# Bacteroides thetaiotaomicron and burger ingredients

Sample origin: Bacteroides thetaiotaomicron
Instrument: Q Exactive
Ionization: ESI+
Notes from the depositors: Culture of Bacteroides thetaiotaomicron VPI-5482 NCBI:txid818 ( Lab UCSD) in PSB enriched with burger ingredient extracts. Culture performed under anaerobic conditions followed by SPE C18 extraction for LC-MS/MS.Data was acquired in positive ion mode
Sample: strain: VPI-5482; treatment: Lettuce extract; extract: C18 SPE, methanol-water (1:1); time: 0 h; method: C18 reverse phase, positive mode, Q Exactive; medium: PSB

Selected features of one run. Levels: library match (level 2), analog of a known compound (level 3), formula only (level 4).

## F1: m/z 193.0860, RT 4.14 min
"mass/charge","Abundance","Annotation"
"105.0700","374","C8H9+ (C3H4O3 lost)"
"115.0544","55","C9H7+ (C2H6O3 lost)"
"133.0649","564","C9H9O+ (C2H4O2 lost)"
"143.0606","28",""
"161.0599","999","C10H9O2+ (CH4O lost)"
"193.0860","106","C11H13O3+ precursor"
-> The ion is C11H13O3+. Class: Phenols. (p = 1.00)

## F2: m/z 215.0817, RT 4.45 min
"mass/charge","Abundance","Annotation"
"70.0655","75",""
"132.9583","318",""
"149.9611","50",""
"150.9689","199",""
"169.0761","984","C11H9N2+ (CH2O2 lost)"
"173.9608","27",""
"191.9716","265",""
"197.0710","28",""
"209.9820","24",""
"215.0817","999","C12H11N2O2+ precursor"
-> C12H11N2O2+; most likely C12H10N2O2 as [M+H]+. No structure assigned. (p = 0.94).
Possible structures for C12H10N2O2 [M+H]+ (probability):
  46% 4,9-dihydro-3H-pyrido[3,4-b]indole-3-carboxylic acid, O=C(O)C1Cc2c([nH]c3ccccc23)C=N1
  4% 2,3-dihydro-1H-perimidine-2-carboxylic acid, O=C(O)C1Nc2cccc3cccc(c23)N1
  50% other

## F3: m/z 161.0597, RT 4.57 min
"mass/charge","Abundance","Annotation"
"55.0184","37",""
"79.0545","75","C6H7+ (C4H2O2 lost)"
"91.0543","23",""
"103.0543","78","C8H7+ (C2H2O2 lost)"
"105.0700","999","C8H9+ (C2O2 lost)"
"115.0543","177","C9H7+ (CH2O2 lost)"
"118.0414","51",""
"133.0649","723","C9H9O+ (CO lost)"
"143.0603","46",""
"161.0598","233","C10H9O2+ precursor"
-> The ion is C10H9O2+. (p = 1.00)

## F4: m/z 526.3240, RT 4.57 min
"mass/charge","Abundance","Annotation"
"70.0655","340","C4H8N+"
"72.0812","60","C4H10N+"
"86.0966","150","C5H12N+"
"116.0707","143","C5H10NO2+"
"183.1129","59","C9H15N2O2+"
"183.1488","22",""
"211.1441","26",""
"213.1235","999","C10H17N2O3+"
"296.1972","29",""
"326.2075","27",""
-> The ion is C25H44N5O7+. Class: Polypeptides. (p = 0.97)

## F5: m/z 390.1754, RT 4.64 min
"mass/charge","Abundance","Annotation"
"70.0655","195",""
"85.0286","66","C4H5O2+"
"86.0966","335",""
"87.0998","60",""
"105.0700","121","C8H9+"
"110.0712","68",""
"133.0648","228","C9H9O+"
"161.0599","999","C10H9O2+"
"193.0861","601","C11H13O3+ (C6H15NO6 lost)"
"211.0967","127","C11H15O4+ (C6H13NO5 lost)"
-> The ion is C17H28NO9+. (p = 1.00)

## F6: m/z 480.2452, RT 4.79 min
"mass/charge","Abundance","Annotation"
"70.0655","93","C4H8N+"
"72.0811","999","C4H10N+"
"86.0965","70","C5H12N+"
"120.0809","118","C8H10N+"
"157.0972","67","C7H13N2O2+"
"159.0766","73","C6H11N2O3+"
"166.0864","177","C9H12NO2+"
"223.1078","143","C11H15N2O3+"
"240.1343","165","C11H18N3O3+"
"322.1766","74","C16H24N3O4+ (C6H10N2O3 lost)"
-> C22H34N5O7+; most likely C22H33N5O7 as [M+H]+. No structure assigned. Class: Polypeptides. (p = 0.98).
Possible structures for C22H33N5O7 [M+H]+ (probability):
  13% CC(N)C(=O)NC(CO)C(=O)NC(C(=O)NCC(=O)NC(Cc1ccccc1)C(=O)O)C(C)C (in silico)
  87% other

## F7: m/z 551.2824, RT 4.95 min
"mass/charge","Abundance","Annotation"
"70.0655","623","C4H8N+"
"74.0605","174","C3H8NO+"
"86.0966","427","C5H12N+"
"120.0809","999","C8H10N+"
"129.1022","155","C6H13N2O+"
"205.0975","209","C11H13N2O2+"
"213.1236","151","C10H17N2O3+"
"233.1502","200",""
"255.1088","143","C10H15N4O4+"
"329.1830","133","C14H25N4O5+"
-> C25H39N6O8+; most likely C25H38N6O8 as [M+H]+. No structure assigned. Class: Polypeptides. (p = 0.96).
Possible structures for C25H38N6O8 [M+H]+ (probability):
  15% CC(C)CC(NC(=O)C(NC(=O)CNC(=O)CNC(=O)CNC(=O)C(N)Cc1ccccc1)C(C)O)C(=O)O (in silico)
  85% other

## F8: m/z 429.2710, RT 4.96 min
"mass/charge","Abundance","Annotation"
"70.0655","103","C4H8N+"
"72.0811","286","C4H10N+"
"86.0966","999","C5H12N+"
"116.0707","472","C5H10NO2+"
"183.1129","309","C9H15N2O2+"
"197.1286","136","C10H17N2O2+"
"201.1234","87","C9H17N2O3+"
"205.0821","113","C7H13N2O5+"
"229.1549","236","C11H21N2O3+"
"296.1971","241","C15H26N3O3+ (C5H11NO3 lost)"
-> C20H37N4O6+; most likely C20H36N4O6 as [M+H]+. No structure assigned. (p = 0.99)

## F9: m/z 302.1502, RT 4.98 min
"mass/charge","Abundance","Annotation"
"70.0655","245","C4H8N+"
"86.0966","792","C5H12N+"
"114.0551","426","C5H8NO2+ (C11H12N2O lost)"
"130.0652","999","C9H8N+ (C7H12N2O3 lost)"
"132.1019","353","C6H14NO2+ (C10H6N2O lost)"
"143.1180","935","C7H15N2O+ (C9H5NO2 lost)"
"159.0918","991","C10H11N2+ (C6H9NO3 lost)"
"170.0601","281","C11H8NO+ (C5H12N2O2 lost)"
"189.1234","513",""
"285.1236","569","C16H17N2O3+ (NH3 lost)"
-> The ion is C16H20N3O3+. Class: Carboxylic acids and derivatives. (p = 1.00)

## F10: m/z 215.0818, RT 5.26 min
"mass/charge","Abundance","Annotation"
"132.9583","174",""
"149.9612","26",""
"150.9689","101",""
"169.0761","984","C11H9N2+ (CH2O2 lost)"
"187.1111","24",""
"191.9716","153",""
"197.0709","32",""
"215.0818","999","C12H11N2O2+ precursor"
-> C12H11N2O2+; most likely C12H10N2O2 as [M+H]+. No structure assigned. (p = 0.94).
Possible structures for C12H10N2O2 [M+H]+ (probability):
  46% 4,9-dihydro-3H-pyrido[3,4-b]indole-3-carboxylic acid, O=C(O)C1Cc2c([nH]c3ccccc23)C=N1
  4% 2,3-dihydro-1H-perimidine-2-carboxylic acid, O=C(O)C1Nc2cccc3cccc(c23)N1
  50% other

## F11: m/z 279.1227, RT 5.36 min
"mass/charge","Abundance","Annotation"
"120.0809","328",""
"159.0806","726","C11H11O+ (C4H8O4 lost)"
"169.1014","369","C13H13+ (C2H6O5 lost)"
"187.0756","547","C12H11O2+ (C3H8O3 lost)"
"187.1118","531","C13H15O+ (C2H4O4 lost)"
"197.0962","337","C14H13O+ (CH6O4 lost)"
"215.1070","999","C14H15O2+ (CH2O2 + H2O lost)"
"243.1019","460","C15H15O3+ (2 H2O lost)"
"261.1122","289","C15H17O4+ (H2O lost)"
"279.1230","342","C15H19O5+ precursor"
-> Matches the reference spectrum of 11-B,13-Dihydro-lactucin. Formula C15H18O5, ion [M+H]+, structure CC1=C2C(=O)C=C(CO)C2C2OC(=O)C(C)C2C(O)C1.

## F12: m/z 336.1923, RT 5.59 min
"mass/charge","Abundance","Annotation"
"70.0655","25",""
"86.0966","475","C5H12N+"
"120.0809","378","C8H10N+"
"143.1180","999","C7H15N2O+ (C10H11NO3 lost)"
"166.0864","382","C9H12NO2+ (C8H14N2O2 lost)"
"171.1129","183","C8H15N2O2+ (C9H11NO2 lost)"
"177.1024","20",""
-> C17H26N3O4+; most likely C17H25N3O4 as [M+H]+. No structure assigned. (p = 1.00).
Possible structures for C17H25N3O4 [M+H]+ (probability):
  20% Gly-Leu-Phe, CC(C)CC(NC(=O)CN)C(=O)NC(Cc1ccccc1)C(=O)O
  5% Leu-Gly-Phe, CC(C)CC(N)C(=O)NCC(=O)NC(Cc1ccccc1)C(=O)O
  4% Val-Ala-Phe, CC(NC(=O)C(N)C(C)C)C(=O)NC(Cc1ccccc1)C(=O)O
  71% other

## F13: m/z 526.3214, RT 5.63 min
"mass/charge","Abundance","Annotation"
"70.0655","518","C4H8N+"
"72.0812","84","C4H10N+"
"86.0966","194","C5H12N+"
"116.0707","157","C5H10NO2+"
"169.1339","24",""
"183.1130","63","C9H15N2O2+"
"183.1490","26",""
"211.1445","31",""
"213.1236","999","C10H17N2O3+"
"296.1973","35",""
-> C25H44N5O7+; most likely C25H43N5O7 as [M+H]+. No structure assigned. Class: Polypeptides. (p = 0.97).
Possible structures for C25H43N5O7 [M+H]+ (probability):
  9% CCC(C)C(NC(=O)C(CO)NC(=O)C(N)CC(C)C)C(=O)N1CCCC1C(=O)N1CCCC1C(=O)O
  8% CC(C)CC(NC(=O)C(NC(=O)C(N)C(C)C)C(C)O)C(=O)N1CCCC1C(=O)N1CCCC1C(=O)O (in silico)
  83% other

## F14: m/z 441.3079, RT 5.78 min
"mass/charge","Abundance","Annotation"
"70.0655","530","C4H8N+"
"72.0811","265","C4H10N+"
"86.0966","999","C5H12N+"
"116.0707","699","C5H10NO2+"
"120.0808","160","C8H10N+"
"169.1338","102","C9H17N2O+"
"185.1650","768","C10H21N2O+"
"213.1599","895","C11H21N2O2+"
"229.1548","563","C11H21N2O3+"
"326.2441","153","C17H32N3O3+ (C5H9NO2 lost)"
-> C22H41N4O5+; most likely C22H40N4O5 as [M+H]+. No structure assigned. (p = 1.00)

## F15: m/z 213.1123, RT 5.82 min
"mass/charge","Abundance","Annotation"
"72.0811","21",""
"103.0543","29",""
"107.0492","390","C7H7O+ (C4H10O3 lost)"
"135.0804","158","C9H11O+ (C2H6O3 lost)"
"163.0755","359","C10H11O2+ (CH6O2 lost)"
"167.0703","999","C9H11O3+ (C2H6O lost)"
"169.0815","24",""
"180.0782","23",""
"195.1017","219","C11H15O3+ (H2O lost)"
"213.1122","49","C11H17O4+ precursor"
-> The ion is C11H17O4+. Class: Phenols. (p = 1.00)

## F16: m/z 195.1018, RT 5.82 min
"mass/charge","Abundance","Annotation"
"79.0545","80","C6H7+ (C5H8O3 lost)"
"81.0701","162","C6H9+ (C5H6O3 lost)"
"93.0699","89","C7H9+ (C4H6O3 lost)"
"107.0492","999","C7H7O+ (C4H8O2 lost)"
"135.0805","394","C9H11O+ (C2H4O2 lost)"
"135.1167","95",""
"163.0755","884","C10H11O2+ (CH4O lost)"
"167.0704","558","C9H11O3+ (C2H4 lost)"
"180.0782","101","C10H12O3+•"
"195.1016","767","C11H15O3+ precursor"
-> The ion is C11H15O3+. (p = 1.00) May be an in-source fragment of F15.

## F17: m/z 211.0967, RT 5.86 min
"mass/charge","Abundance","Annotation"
"70.0655","191",""
"86.0966","283",""
"105.0700","124","C8H9+ (C3H6O4 lost)"
"123.0441","207","C7H7O2+ (C4H8O2 lost)"
"133.0649","129","C9H9O+ (C2H6O3 lost)"
"151.0755","182","C9H11O2+ (C2H4O2 lost)"
"167.0704","98","C9H11O3+ (C2H4O lost)"
"179.0704","999","C10H11O3+ (CH4O lost)"
"193.0860","319","C11H13O3+ (H2O lost)"
"211.0966","189","C11H15O4+ precursor"
-> Formula C11H14O4 ([M+H]+), rings plus double bonds: 5. No structure assigned.

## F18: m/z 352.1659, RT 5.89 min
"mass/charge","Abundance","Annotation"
"70.0655","22",""
"120.0809","156","C8H10N+ phenylalanine immonium"
"130.0652","364","C9H8N+ indolylmethyl (quinolinium)"
"132.0809","234","C9H10N+"
"144.0809","426","C10H10N+"
"146.0601","90","C9H8NO+"
"159.0919","999","C10H11N2+ tryptophan immonium"
"160.0755","27","C10H10NO+ (C10H12N2O2 lost)"
"170.0602","212","C11H8NO+ (C9H14N2O2 lost)"
"335.1393","429","C20H19N2O3+ (NH3 lost)"
-> [M+H]+ of Trp-Phe (C20H21N3O3); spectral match. c1ccccc1CC(NC(=O)C(N)Cc1c[nH]c2ccccc12)C(=O)O. Compound class: Carboxylic acids and derivatives.

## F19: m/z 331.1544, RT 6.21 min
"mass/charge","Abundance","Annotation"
"137.0598","459","C8H9O2+ (C11H14O3 lost)"
"149.0599","125","C9H9O2+ (C10H14O3 lost)"
"151.0755","999","C9H11O2+ (C10H12O3 lost)"
"163.0755","195","C10H11O2+ (C9H12O3 lost)"
"189.0911","327","C12H13O2+ (C7H10O3 lost)"
"227.1069","294","C15H15O2+ (C4H8O3 lost)"
"253.1228","155","C17H17O2+ (C2H6O3 lost)"
"255.1019","286","C16H15O3+ (C3H8O2 lost)"
"285.1122","149","C17H17O4+ (C2H6O lost)"
"287.1281","356","C17H19O4+ (C2H4O lost)"
-> The ion is C19H23O5+. (p = 1.00)

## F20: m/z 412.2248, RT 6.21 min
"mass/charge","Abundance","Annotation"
"70.0655","77","C4H8N+"
"72.0811","372","C4H10N+"
"86.0967","40",""
"116.0706","23",""
"120.0809","999","C8H10N+"
"166.0866","68","C9H12NO2+"
"219.1494","746","C13H19N2O+ (C10H11NO3 lost)"
"247.1444","205","C14H19N2O2+ (C9H11NO2 lost)"
"265.1549","44","C14H21N2O3+ (C9H9NO lost)"
-> C23H30N3O4+; most likely C23H29N3O4 as [M+H]+. No structure assigned. (p = 1.00).
Possible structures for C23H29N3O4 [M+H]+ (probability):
  30% Val-Phe-Phe, CC(C)C(N)C(=O)NC(Cc1ccccc1)C(=O)NC(Cc1ccccc1)C(=O)O
  4% Phe-Val-Phe, CC(C)C(NC(=O)C(N)Cc1ccccc1)C(=O)NC(Cc1ccccc1)C(=O)O
  66% other

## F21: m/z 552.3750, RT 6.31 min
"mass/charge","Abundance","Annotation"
"70.0655","989","C4H8N+"
"86.0966","971","C5H12N+"
"116.0706","318","C5H10NO2+"
"183.1493","871","C10H19N2O+"
"211.1443","999","C11H19N2O2+"
"229.1547","187","C11H21N2O3+"
"306.2158","61",""
"324.2286","532","C17H30N3O3+"
"409.3177","120","C22H41N4O3+ (C6H9NO3 lost)"
"437.3132","166","C23H41N4O4+ (C5H9NO2 lost)"
-> C28H50N5O6+; most likely C28H49N5O6 as [M+H]+. No structure assigned. (p = 0.95).
Possible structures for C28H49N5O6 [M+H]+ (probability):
  22% CC(C)CC(N)C(=O)N1CCCC1C(=O)NC(CC(C)C)C(=O)N1CCCC1C(=O)NC(CC(C)C)C(=O)O
  14% CCC(C)C(N)C(=O)N1CCCC1C(=O)NC(C(=O)N1CCCC1C(=O)NC(C(=O)O)C(C)CC)C(C)CC (in silico)
  64% other

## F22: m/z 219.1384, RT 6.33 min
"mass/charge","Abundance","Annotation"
"107.0855","135","C8H11+ (C6H8O2 lost)"
"117.0699","171","C9H9+ (C5H10O2 lost)"
"131.0856","211","C10H11+ (C4H8O2 lost)"
"135.0805","354","C9H11O+ (C5H8O lost)"
"145.1012","194","C11H13+ (C3H6O2 lost)"
"159.1169","540","C12H15+ (C2H4O2 lost)"
"173.1326","221","C13H17+ (CH2O2 lost)"
"183.1169","147","C14H15+ (2 H2O lost)"
"201.1274","480","C14H17O+ (H2O lost)"
"219.1381","999","C14H19O2+ precursor"
-> The ion is C14H19O2+. (p = 1.00)

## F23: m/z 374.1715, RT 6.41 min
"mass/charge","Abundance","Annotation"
"56.0500","48","C3H6N+"
"70.0654","255","C4H8N+"
"86.0966","490","C5H12N+"
"104.0528","43",""
"116.0707","999","C5H10NO2+"
"120.0807","184","C8H10N+"
"132.1020","400","C6H14NO2+"
"167.0816","372","C8H11N2O2+"
"215.0851","66","C17H11+ (C2H13N3O5 lost)"
"231.1129","153","C13H15N2O2+ (C6H9NO3 lost)"
-> Best formula C19H23N3O5 as [M+H]+; not identified further.

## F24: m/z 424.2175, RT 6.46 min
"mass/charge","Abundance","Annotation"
"70.0655","67",""
"107.0856","141","C8H11+"
"144.0809","97",""
"163.1120","192","C11H15O+"
"167.1069","110","C10H15O2+"
"169.0861","789","C9H13O3+"
"181.1223","189","C11H17O2+"
"191.1064","106","C12H15O2+"
"209.1173","172","C12H17O3+"
"227.1281","999","C12H19O4+ (C6H15NO6 lost)"
-> C18H34NO10+; most likely C18H30O10 as [M+NH4]+. No structure assigned. (p = 0.98)

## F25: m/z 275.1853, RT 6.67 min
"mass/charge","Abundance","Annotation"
"69.0702","410","C5H9+"
"97.0649","436","C6H9O+ (C8H18O4 lost)"
"105.0700","286","C8H9+ (C6H18O5 lost)"
"109.0649","291","C7H9O+ (C7H18O4 lost)"
"123.0804","713","C8H11O+ (C6H16O4 lost)"
"137.0598","348","C8H9O2+ (C6H18O3 lost)"
"139.0754","269","C8H11O2+ (C6H16O3 lost)"
"151.0755","484","C9H11O2+ (C5H16O3 lost)"
"203.1432","379","C14H19O+ (H8O4 lost)"
"221.1538","999","C14H21O2+ (3 H2O lost)"
-> C14H27O5+; most likely C14H26O5 as [M+H]+. No structure assigned. (p = 0.98)

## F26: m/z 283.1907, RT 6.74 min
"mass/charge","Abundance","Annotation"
"71.0859","999","C5H11+"
"81.0701","328","C6H9+"
"99.0805","742","C6H11O+ (C10H16O3 lost)"
"105.0699","430","C8H9+ (C8H18O4 lost)"
"107.0856","390","C8H11+ (C8H16O4 lost)"
"121.1012","300","C9H13+ (C7H14O4 lost)"
"131.0856","292","C10H11+ (C6H16O4 lost)"
"149.0963","337","C10H13O+ (C6H14O3 lost)"
"151.1119","296","C10H15O+ (C6H12O3 lost)"
"265.1803","325","C16H25O3+ (H2O lost)"
-> The ion is C16H27O4+. (p = 1.00)

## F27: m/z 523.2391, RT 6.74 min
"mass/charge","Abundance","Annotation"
"69.0702","111","C5H9+"
"70.0655","161",""
"97.0649","182","C6H9O+"
"123.0805","258","C8H11O+"
"137.0596","120","C8H9O2+"
"151.0756","302","C9H11O2+"
"161.1326","137","C12H17+"
"203.1433","258","C14H19O+"
"221.1538","999","C14H21O2+"
"239.1642","643","C14H23O3+"
-> Formula only (level 4): ion C23H39O13+; adduct uncertain.

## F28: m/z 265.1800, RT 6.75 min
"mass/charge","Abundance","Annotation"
"67.0547","999","C5H7+ (C11H18O3 lost)"
"71.0859","650","C5H11+ (C11H14O3 lost)"
"79.0546","499","C6H7+ (C10H18O3 lost)"
"81.0702","629","C6H9+ (C10H16O3 lost)"
"99.0807","501","C6H11O+ (C10H14O2 lost)"
"125.0598","498","C7H9O2+ (C9H16O lost)"
"131.0857","530","C10H11+ (C6H14O3 lost)"
"145.1016","455","C11H13+ (C5H12O3 lost)"
"247.1693","471","C16H23O2+ (H2O lost)"
"265.1795","725","C16H25O3+ precursor"
-> The ion is C16H25O3+. (p = 0.99)

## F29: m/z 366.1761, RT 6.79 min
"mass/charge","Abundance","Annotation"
"69.0339","213","C4H5O+"
"85.0286","999","C4H5O2+"
"87.0078","325","C3H3O3+"
"97.0285","437","C5H5O2+"
"105.0183","975","C3H5O4+"
"109.0285","302","C6H5O2+"
"127.0390","941","C6H7O3+"
"145.0496","348","C6H9O4+"
"159.0290","169","C6H7O5+"
"231.0500","246",""
-> C15H28NO9+; most likely C15H24O9 as [M+NH4]+. No structure assigned. (p = 1.00).
Possible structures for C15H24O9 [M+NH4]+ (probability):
  43% CCC=CCCOC1OC(COC(=O)CC(=O)O)C(O)C(O)C1O
  57% other

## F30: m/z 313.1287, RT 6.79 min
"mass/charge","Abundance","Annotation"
"69.0340","359","C4H5O+"
"81.0338","390","C5H5O+"
"83.0494","347","C5H7O+"
"111.0806","999","C7H11O+"
"135.0804","374","C9H11O+ (C6H10O6 lost)"
"139.0755","926","C8H11O2+ (C7H10O5 lost)"
"141.0911","528","C8H13O2+ (C7H8O5 lost)"
"151.0755","510","C9H11O2+ (C6H10O5 lost)"
"209.1176","690","C12H17O3+ (C3H4O4 lost)"
"295.1179","824","C15H19O6+ (H2O lost)"
-> The ion is C15H21O7+. (p = 0.99)

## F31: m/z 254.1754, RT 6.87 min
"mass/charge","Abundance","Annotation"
"56.0500","109","C3H6N+ (C11H18O3 lost)"
"81.0701","84","C6H9+ (C8H15NO3 lost)"
"93.0698","56","C7H9+ (C7H15NO3 lost)"
"149.1326","78","C11H17+ (C3H7NO3 lost)"
"159.1170","65","C12H15+ (C2H9NO3 lost)"
"177.1275","454","C12H17O+ (C2H7NO2 lost)"
"194.1541","446","C12H20NO+ (C2H4O2 lost)"
"212.1646","743","C12H22NO2+ (C2H2O lost)"
"236.1647","101","C14H22NO2+ (H2O lost)"
"254.1755","999","C14H24NO3+ precursor"
-> The ion is C14H24NO3+. (p = 0.99)

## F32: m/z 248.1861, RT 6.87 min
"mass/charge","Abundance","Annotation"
"67.0546","255","C5H7+ (C7H19NO4 lost)"
"81.0701","679","C6H9+ (C6H17NO4 lost)"
"93.0700","335","C7H9+ (C5H17NO4 lost)"
"95.0855","277","C7H11+ (C5H15NO4 lost)"
"133.1013","256","C10H13+ (C2H13NO4 lost)"
"135.1169","321","C10H15+ (C2H11NO4 lost)"
"149.1328","552","C11H17+ (CH9NO4 lost)"
"159.1170","345","C12H15+ (H11NO4 lost)"
"177.1276","310","C12H17O+ (H9NO3 lost)"
"195.1381","999","C12H19O2+ (2 H2O + NH3 lost)"
-> C12H26NO4+; most likely C12H22O4 as [M+NH4]+. No structure assigned. (p = 0.98)

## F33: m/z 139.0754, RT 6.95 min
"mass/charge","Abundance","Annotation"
"67.0546","215","C5H7+ (C3H4O2 lost)"
"79.0545","358","C6H7+ (C2H4O2 lost)"
"83.0857","187","C6H11+ (C2O2 lost)"
"91.0543","180","C7H7+ (CH4O2 lost)"
"93.0700","748","C7H9+ (CH2O2 lost)"
"95.0492","821","C6H7O+ (C2H4O lost)"
"97.0649","403","C6H9O+ (C2H2O lost)"
"111.0805","428","C7H11O+ (CO lost)"
"121.0648","322","C8H9O+ (H2O lost)"
"139.0754","999","C8H11O2+ precursor"
-> The ion is C8H11O2+. (p = 1.00)

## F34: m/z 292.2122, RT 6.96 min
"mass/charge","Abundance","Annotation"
"71.0859","74","C5H11+"
"93.0700","181","C7H9+ (C7H21NO5 lost)"
"95.0492","77","C6H7O+ (C8H23NO4 lost)"
"95.0856","124","C7H11+ (C7H19NO5 lost)"
"111.0805","533","C7H11O+ (C7H19NO4 lost)"
"123.0805","161","C8H11O+ (C6H19NO4 lost)"
"139.0754","999","C8H11O2+ (C6H19NO3 lost)"
"157.0861","141","C8H13O3+ (C6H17NO2 lost)"
"195.1380","71","C12H19O2+ (C2H11NO3 lost)"
"221.1539","102","C14H21O2+ (H9NO3 lost)"
-> C14H30NO5+; most likely C14H26O5 as [M+NH4]+. No structure assigned. (p = 0.94).
Possible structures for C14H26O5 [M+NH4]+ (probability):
  15% CCCCCC(O)C1CC(O)C(CCCC(=O)O)O1
  85% other

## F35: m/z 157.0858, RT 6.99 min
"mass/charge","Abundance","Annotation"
"57.0340","201","C3H5O+ (C5H8O2 lost)"
"67.0547","282","C5H7+ (C3H6O3 lost)"
"79.0545","158","C6H7+ (C2H6O3 lost)"
"91.0543","174","C7H7+ (CH6O3 lost)"
"93.0700","999","C7H9+ (CH2O2 + H2O lost)"
"95.0492","299","C6H7O+ (C2H6O2 lost)"
"97.0649","383","C6H9O+ (C2H4O2 lost)"
"111.0805","742","C7H11O+ (CH2O2 lost)"
"115.9642","252",""
"139.0755","246","C8H11O2+ (H2O lost)"
-> The ion is C8H13O3+. (p = 1.00)

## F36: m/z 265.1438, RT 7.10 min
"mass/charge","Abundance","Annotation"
"145.1013","781","C11H13+ (C4H8O4 lost)"
"159.1169","341","C12H15+ (C3H6O4 lost)"
"173.0964","818","C12H13O+ (C3H8O3 lost)"
"173.1324","473","C13H17+ (C2H4O4 lost)"
"191.1067","751","C12H15O2+ (C3H6O2 lost)"
"201.1274","679","C14H17O+ (CH2O2 + H2O lost)"
"219.1382","920","C14H19O2+ (CH2O2 lost)"
"229.1223","526","C15H17O2+ (2 H2O lost)"
"247.1332","999","C15H19O3+ (H2O lost)"
"265.1433","457","C15H21O4+ precursor"
-> The ion is C15H21O4+. Class: Prenol lipids. (p = 1.00)

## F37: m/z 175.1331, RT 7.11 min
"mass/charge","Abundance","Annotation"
"55.0548","189","C4H7+ (C5H12O3 lost)"
"67.0547","154","C5H7+ (C4H12O3 lost)"
"69.0703","999","C5H9+ (C4H10O3 lost)"
"81.0701","506","C6H9+ (C3H10O3 lost)"
"93.0700","443","C7H9+ (C2H10O3 lost)"
"95.0856","223","C7H11+ (C2H8O3 lost)"
"97.0649","265","C6H9O+ (C3H10O2 lost)"
"97.1013","364","C7H13+ (C2H6O3 lost)"
"121.1013","613","C9H13+ (3 H2O lost)"
"139.1118","592","C9H15O+ (2 H2O lost)"
-> C9H19O3+; most likely C9H18O3 as [M+H]+. No structure assigned. (p = 0.98).
Possible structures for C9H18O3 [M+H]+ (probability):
  11% 9-Hydroxynonanoic acid, O=C(O)CCCCCCCCO
  4% Nonanoic acid, 3-hydroxy-, (S)-, CCCCCCC(O)CC(=O)O
  85% other

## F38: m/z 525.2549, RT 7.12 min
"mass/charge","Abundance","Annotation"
"71.0858","167","C5H11+"
"99.0805","217","C6H11O+"
"113.0963","74","C7H13O+"
"139.1119","170","C9H15O+"
"163.1482","83","C12H19+"
"177.1638","69","C13H21+"
"187.1483","121","C14H19+"
"205.1589","314","C14H21O+"
"223.1695","999","C14H23O2+"
"241.1800","505","C14H25O3+"
-> The ion is C23H41O13+. Class: Fatty Acyls. (p = 0.95)
